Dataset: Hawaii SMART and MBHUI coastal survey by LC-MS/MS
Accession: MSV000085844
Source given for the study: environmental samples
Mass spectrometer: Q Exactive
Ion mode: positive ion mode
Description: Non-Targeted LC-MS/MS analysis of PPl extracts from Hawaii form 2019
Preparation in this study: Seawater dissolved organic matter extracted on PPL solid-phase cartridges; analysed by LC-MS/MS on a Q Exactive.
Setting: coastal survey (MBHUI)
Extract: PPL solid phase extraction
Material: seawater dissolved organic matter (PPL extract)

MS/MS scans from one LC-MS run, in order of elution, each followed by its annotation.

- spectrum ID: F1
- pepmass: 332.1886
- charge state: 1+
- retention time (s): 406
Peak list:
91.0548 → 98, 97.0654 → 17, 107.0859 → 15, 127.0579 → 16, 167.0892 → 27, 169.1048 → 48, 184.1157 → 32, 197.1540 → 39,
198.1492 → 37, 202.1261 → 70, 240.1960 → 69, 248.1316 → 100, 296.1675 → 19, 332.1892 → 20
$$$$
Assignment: Main product ions: 248.1316 C11H22NO3S+, 202.1261 C10H20NOS+, 91.0548 C7H7+. Ion C16H30NO4S+, likely [M+H]+ of C16H29NO4S; structure open.

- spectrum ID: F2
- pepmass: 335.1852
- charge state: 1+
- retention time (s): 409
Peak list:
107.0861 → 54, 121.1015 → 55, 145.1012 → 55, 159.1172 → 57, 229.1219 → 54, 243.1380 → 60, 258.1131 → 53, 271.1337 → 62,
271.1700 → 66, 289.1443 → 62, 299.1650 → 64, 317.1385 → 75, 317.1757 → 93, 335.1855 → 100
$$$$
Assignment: Fragment formulas: 317.1757 C19H25O4+, 299.1650 C19H23O3+, 289.1443 C17H21O4+, 271.1700 C18H23O2+, 271.1337 C17H19O3+, 243.1380 C16H19O2+. The ion is C19H27O5+.

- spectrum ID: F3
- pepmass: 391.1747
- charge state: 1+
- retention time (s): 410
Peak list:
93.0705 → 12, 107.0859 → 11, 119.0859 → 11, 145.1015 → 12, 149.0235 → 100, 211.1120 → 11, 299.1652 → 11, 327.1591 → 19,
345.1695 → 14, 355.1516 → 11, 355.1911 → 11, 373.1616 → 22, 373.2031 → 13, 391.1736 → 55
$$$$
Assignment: Not annotated.

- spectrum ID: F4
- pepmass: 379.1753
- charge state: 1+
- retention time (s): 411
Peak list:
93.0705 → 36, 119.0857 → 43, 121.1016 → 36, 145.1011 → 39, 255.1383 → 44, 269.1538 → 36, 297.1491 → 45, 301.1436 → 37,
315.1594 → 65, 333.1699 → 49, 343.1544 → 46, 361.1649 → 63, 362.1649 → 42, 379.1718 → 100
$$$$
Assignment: No confident match or formula.

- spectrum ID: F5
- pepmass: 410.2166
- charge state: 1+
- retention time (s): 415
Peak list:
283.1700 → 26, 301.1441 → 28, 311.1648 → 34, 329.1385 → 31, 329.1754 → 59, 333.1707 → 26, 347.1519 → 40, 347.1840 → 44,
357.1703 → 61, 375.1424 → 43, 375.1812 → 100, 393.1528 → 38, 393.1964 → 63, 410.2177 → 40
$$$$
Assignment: Peaks explained: 375.1812 C21H27O6+, 357.1703 C21H25O5+, 329.1754 C20H25O4+. Ion C21H32NO7+, likely [M+NH4]+ of C21H28O7; structure open.

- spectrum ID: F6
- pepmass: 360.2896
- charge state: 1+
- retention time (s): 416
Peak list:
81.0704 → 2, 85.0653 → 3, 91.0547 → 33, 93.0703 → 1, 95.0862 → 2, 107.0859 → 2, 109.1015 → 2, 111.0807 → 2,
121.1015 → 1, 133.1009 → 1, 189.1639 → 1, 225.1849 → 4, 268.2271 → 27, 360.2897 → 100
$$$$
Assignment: Fragment formulas: 268.2271 C16H30NO2+, 225.1849 C14H25O2+, 91.0547 C7H7+. The ion is C23H38NO2+. Class: Benzene and substituted derivatives.

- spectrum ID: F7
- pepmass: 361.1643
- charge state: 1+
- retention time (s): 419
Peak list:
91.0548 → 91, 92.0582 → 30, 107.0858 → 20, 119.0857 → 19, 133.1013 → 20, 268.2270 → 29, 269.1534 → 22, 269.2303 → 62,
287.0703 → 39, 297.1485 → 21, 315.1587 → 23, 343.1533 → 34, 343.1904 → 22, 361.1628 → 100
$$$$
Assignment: Fragments: 297.1485 C19H21O3+, 133.1013 C10H13+, 107.0858 C8H11+, 91.0548 C7H7+. The ion is C20H25O6+.

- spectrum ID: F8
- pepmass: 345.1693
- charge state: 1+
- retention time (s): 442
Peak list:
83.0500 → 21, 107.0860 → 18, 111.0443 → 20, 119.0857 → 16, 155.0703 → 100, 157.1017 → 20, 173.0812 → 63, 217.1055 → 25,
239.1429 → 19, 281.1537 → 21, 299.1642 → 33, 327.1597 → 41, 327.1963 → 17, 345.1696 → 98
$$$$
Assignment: Main product ions: 327.1597 C20H23O4+, 173.0812 C8H13O4+, 155.0703 C8H11O3+. The ion is C20H25O5+.

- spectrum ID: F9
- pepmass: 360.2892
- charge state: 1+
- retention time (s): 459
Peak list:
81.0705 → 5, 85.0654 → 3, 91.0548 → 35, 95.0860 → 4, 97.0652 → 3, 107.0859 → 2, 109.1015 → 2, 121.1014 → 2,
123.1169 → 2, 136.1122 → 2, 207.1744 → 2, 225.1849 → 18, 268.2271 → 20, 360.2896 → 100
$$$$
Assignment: Peaks explained: 268.2271 C16H30NO2+, 225.1849 C14H25O2+, 91.0548 C7H7+, 81.0705 C6H9+. The ion is C23H38NO2+. Class: Benzene and substituted derivatives.

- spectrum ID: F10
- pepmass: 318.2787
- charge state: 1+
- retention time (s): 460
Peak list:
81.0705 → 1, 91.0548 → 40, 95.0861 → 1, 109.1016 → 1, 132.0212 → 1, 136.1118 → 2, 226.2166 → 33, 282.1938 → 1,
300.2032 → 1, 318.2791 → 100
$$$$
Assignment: Main product ions: 226.2166 C14H28NO+, 136.1118 C9H14N+, 91.0548 C7H7+. Ion C21H36NO+, likely [M]+ of C21H36NO; structure open.
Possible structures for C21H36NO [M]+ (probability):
- 0.23 CC(=O)CCCCCCCCCC[N+](C)(C)Cc1ccccc1 (in silico)
- 0.77 other

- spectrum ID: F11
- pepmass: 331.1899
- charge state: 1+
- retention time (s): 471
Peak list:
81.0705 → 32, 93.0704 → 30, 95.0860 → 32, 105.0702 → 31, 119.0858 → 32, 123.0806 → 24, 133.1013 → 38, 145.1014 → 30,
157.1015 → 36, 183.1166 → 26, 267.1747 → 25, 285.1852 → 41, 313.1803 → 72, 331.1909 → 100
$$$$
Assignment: Main product ions: 313.1803 C20H25O3+, 285.1852 C19H25O2+, 157.1015 C12H13+, 133.1013 C10H13+. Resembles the [M+H-H2O]+ spectrum of 7-hydroxy-1,4a-dimethyl-9-oxo-7-propan-2-yl-2,3,4,4b,5,6,10,10a-octahydrophenanthrene-1-carboxylic acid (CC(C)C1(O)C=C2C(=O)CC3C(C)(C(=O)O)CCCC3(C)C2CC1, m/z 317.2111); the precursor differs by +O -H2. Ion formula C20H27O4+. Treat the relationship as a lead only.

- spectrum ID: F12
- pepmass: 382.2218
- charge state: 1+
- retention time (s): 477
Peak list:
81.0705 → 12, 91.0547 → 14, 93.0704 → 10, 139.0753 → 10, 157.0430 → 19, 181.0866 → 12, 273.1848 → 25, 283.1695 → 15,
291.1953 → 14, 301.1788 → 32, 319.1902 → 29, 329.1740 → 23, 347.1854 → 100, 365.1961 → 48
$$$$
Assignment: Fragments: 365.1961 C20H29O6+, 347.1854 C20H27O5+. Ion C20H32NO6+, likely [M+NH4]+ of C20H28O6; structure open.

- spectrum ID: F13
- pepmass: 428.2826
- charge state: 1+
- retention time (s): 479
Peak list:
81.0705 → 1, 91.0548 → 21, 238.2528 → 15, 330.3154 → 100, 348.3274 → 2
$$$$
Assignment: Unknown.

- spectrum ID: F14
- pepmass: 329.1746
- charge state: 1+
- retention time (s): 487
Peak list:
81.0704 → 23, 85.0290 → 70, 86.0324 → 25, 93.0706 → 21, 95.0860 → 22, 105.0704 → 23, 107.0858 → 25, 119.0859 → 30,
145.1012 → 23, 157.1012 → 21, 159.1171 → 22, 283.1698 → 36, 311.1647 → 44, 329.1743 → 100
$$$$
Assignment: Fragment formulas: 311.1647 C20H23O3+, 85.0290 C4H5O2+. The ion is C20H25O4+.

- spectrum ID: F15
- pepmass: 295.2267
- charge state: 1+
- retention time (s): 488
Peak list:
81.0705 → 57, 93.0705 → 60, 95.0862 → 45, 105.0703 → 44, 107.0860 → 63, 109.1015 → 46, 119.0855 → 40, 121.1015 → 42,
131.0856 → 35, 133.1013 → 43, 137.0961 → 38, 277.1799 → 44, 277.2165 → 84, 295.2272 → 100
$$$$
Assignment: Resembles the [M+H-H2O]+ spectrum of FA 18:3;O2 (m/z 293.2111); the precursor differs by +H2. That gives C18H31O3+. The formula is firmer than the structure.

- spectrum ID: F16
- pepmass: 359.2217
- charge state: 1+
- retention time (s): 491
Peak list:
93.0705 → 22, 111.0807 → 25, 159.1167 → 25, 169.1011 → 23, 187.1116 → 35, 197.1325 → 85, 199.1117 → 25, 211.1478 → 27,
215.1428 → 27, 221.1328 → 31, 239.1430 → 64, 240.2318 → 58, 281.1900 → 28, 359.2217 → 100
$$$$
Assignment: Assigned ions: 281.1900 C20H25O+, 239.1430 C17H19O+, 215.1428 C15H19O+, 211.1478 C16H19+, 197.1325 C15H17+, 187.1116 C13H15O+. The ion is C22H31O4+.

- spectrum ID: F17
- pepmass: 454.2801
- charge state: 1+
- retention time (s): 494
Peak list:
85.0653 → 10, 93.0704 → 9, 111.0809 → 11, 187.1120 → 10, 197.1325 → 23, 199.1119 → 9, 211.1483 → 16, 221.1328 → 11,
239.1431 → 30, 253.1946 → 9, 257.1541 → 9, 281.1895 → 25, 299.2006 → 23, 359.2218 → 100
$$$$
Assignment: Assigned ions: 359.2218 C22H31O4+, 239.1431 C17H19O+. Ion C24H40NO7+, likely [M+NH4]+ of C24H36O7; structure open.

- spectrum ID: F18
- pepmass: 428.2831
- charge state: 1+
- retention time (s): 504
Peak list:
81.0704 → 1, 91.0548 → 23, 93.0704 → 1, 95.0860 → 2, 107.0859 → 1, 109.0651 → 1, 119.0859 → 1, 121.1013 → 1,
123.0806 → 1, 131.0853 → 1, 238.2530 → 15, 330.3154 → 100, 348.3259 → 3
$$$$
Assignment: Unknown.

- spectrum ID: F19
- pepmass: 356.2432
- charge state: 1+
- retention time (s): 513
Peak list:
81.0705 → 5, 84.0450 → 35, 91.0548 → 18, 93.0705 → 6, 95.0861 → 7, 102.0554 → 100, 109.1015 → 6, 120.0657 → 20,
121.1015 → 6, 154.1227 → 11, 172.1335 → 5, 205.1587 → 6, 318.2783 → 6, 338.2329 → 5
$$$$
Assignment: Fragments: 154.1227 C9H16NO+, 120.0657 C4H10NO3+, 102.0554 C4H8NO2+, 95.0861 C7H11+, 91.0548 C7H7+, 84.0450 C4H6NO+. Ion C19H34NO5+, likely [M+H]+ of C19H33NO5; structure open.

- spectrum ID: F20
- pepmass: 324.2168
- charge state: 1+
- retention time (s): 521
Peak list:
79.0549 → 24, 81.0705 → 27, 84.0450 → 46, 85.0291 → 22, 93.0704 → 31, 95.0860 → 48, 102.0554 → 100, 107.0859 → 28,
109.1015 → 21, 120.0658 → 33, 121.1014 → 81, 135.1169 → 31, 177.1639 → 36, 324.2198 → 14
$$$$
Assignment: Assigned ions: 121.1014 C9H13+, 102.0554 C4H8NO2+, 95.0860 C7H11+. Ion C18H30NO4+, likely [M+H]+ of C18H29NO4; structure open.

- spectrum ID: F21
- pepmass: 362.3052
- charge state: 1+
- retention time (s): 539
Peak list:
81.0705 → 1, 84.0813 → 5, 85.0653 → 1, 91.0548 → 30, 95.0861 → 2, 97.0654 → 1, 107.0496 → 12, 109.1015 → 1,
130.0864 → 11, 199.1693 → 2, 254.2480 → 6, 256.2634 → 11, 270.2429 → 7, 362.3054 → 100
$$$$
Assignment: Assigned ions: 130.0864 C6H12NO2+, 107.0496 C7H7O+, 91.0548 C7H7+. The ion is C23H40NO2+.

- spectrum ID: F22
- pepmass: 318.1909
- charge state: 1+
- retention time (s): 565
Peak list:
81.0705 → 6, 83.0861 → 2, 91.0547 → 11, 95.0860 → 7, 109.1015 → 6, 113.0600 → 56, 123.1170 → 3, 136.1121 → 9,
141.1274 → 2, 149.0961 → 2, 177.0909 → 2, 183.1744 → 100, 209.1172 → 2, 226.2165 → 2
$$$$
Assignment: Assigned ions: 183.1744 C12H23O+, 113.0600 C6H9O2+. Ion C15H28NO6+, likely [M+NH4]+ of C15H24O6; structure open.

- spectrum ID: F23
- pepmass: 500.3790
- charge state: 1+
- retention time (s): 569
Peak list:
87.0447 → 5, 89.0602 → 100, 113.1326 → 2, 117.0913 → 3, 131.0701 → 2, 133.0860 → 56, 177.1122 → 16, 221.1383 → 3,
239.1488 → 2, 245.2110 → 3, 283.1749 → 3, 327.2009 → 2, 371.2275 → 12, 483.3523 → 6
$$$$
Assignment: Peaks explained: 177.1122 C8H17O4+, 133.0860 C6H13O3+, 89.0602 C4H9O2+. Ion C24H54NO9+, likely [M+NH4]+ of C24H50O9; structure open. Class: Organooxygen compounds.
Possible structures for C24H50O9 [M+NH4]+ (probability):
- 0.47 CCCCCCCCOCCOCCOCCOCCOCCOCCOCCOCCO
- 0.05 CCCCC(CC)COCCOCCOCCOCCOCCOCCOCCOCCO
- 0.48 other

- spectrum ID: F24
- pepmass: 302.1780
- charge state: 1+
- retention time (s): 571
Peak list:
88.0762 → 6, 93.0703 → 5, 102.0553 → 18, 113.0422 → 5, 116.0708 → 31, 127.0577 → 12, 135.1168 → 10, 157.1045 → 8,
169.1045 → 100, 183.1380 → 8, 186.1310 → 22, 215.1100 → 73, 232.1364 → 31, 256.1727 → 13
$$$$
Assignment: Main product ions: 232.1364 C11H22NO2S+, 215.1100 C11H19O2S+, 169.1045 C10H17S+, 116.0708 C5H10NO2+. Ion C15H28NO3S+, likely [M+H]+ of C15H27NO3S; structure open.

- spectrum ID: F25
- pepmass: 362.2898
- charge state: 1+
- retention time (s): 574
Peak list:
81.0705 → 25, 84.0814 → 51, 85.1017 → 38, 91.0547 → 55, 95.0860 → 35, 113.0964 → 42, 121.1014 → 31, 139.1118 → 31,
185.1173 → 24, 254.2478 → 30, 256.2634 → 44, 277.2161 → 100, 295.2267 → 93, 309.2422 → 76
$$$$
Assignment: Fragment formulas: 277.2161 C18H29O2+, 256.2634 C16H34NO+, 113.0964 C7H13O+, 91.0547 C7H7+. The ion is C19H40NO5+.

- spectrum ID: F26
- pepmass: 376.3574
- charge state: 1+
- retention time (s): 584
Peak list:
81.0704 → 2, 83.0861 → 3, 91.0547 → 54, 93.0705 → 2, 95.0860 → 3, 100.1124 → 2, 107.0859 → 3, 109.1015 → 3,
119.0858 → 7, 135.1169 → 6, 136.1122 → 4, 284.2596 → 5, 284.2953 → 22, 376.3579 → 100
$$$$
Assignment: Fragments: 284.2953 C18H38NO+, 91.0547 C7H7+. Ion C25H46NO+, likely [M]+ of C25H46NO; structure open.

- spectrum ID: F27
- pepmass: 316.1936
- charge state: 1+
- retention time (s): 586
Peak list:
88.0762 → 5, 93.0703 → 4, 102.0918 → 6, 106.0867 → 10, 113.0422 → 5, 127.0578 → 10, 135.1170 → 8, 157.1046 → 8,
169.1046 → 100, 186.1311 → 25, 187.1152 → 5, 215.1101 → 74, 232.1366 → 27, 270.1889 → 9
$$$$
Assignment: Fragments: 232.1366 C11H22NO2S+, 215.1101 C11H19O2S+, 186.1311 C10H20NS+, 169.1046 C10H17S+. Ion C16H30NO3S+, likely [M+H]+ of C16H29NO3S; structure open.

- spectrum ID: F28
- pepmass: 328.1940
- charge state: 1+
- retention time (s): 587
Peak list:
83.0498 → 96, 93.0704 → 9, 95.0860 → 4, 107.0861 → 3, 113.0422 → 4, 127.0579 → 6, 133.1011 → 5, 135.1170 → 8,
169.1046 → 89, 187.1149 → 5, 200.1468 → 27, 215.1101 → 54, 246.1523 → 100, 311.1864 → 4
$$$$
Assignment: Main product ions: 246.1523 C12H24NO2S+, 83.0498 C5H7O+. The ion is C17H30NO3S+.

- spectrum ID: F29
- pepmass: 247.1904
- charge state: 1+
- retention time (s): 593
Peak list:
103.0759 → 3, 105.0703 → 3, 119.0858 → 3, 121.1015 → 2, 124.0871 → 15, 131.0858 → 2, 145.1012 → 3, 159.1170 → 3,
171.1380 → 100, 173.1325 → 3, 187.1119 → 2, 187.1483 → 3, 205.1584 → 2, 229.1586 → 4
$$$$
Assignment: Ion C13H27O4+, likely [M+H]+ of C13H26O4; structure open.

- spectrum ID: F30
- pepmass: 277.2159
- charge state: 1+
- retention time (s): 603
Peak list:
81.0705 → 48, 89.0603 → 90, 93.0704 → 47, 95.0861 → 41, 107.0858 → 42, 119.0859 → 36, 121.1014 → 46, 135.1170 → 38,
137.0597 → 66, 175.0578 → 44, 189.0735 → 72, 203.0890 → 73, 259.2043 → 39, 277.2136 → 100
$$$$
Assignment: Fragment formulas: 137.0597 C8H9O2+, 121.1014 C9H13+, 93.0704 C7H9+, 81.0705 C6H9+. The ion is C18H29O2+.
